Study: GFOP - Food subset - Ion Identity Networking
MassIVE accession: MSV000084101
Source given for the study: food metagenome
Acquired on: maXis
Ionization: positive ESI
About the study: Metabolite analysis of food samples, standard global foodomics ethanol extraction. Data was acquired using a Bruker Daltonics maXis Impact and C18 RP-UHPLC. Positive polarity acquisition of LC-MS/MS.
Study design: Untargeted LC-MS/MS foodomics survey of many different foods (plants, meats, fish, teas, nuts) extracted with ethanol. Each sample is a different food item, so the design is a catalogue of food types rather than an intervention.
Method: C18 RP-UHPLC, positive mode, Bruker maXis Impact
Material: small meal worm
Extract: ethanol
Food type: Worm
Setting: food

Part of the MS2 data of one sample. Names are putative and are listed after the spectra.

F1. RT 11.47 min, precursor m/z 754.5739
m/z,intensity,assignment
695.499,100,C38H73NaO7P+
754.572,81,C41H82NNaO7P+ precursor
146.981,43,C2H5NaO4P+
696.498,42,
363.289,31,C23H39O3+
549.524,29,
165.090,24,C10H13O2+
184.073,15,
697.503,13,
364.288,10,
550.526,10,
571.502,9,
392.292,8,
164.990,7,
F2. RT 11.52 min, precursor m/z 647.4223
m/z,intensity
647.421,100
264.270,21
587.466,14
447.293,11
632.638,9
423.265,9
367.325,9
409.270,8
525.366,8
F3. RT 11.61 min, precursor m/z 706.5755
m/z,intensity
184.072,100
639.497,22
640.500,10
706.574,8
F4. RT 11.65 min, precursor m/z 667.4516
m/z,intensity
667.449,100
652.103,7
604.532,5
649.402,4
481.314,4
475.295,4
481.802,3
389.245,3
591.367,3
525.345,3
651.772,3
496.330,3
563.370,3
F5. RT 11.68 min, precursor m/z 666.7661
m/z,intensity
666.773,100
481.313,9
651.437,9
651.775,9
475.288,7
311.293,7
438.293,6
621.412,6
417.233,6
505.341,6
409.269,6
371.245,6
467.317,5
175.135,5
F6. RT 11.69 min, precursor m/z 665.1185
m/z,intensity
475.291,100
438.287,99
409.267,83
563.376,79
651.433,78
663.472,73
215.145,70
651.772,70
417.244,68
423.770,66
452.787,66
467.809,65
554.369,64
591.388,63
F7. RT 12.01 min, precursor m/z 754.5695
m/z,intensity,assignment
695.497,100,C38H73NaO7P+
754.573,92,C41H82NNaO7P+ precursor
146.981,53,C2H5NaO4P+
549.520,41,
696.496,38,C37H72NNaO7P+
363.287,13,
550.526,13,
571.504,13,
127.146,12,
184.074,10,
697.507,10,C38H75NaO7P+
86.098,9,
616.496,8,
364.289,7,

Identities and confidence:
F1 (754.5739): Lipid PC O-33:1 (C41H82NO7P, [M+Na]+); chains and positions are not fixed.
F2 (647.4223): Not annotated.
F3 (706.5755): Lipid: PC O-31:0 (C39H80NO7P, [M+H]+).
F4 (667.4516): No confident match or formula.
F5 (666.7661): Unknown.
F6 (665.1185): No annotation.
F7 (754.5695): Lipid PC O-33:1 (C41H82NO7P, [M+Na]+); chains and positions are not fixed.
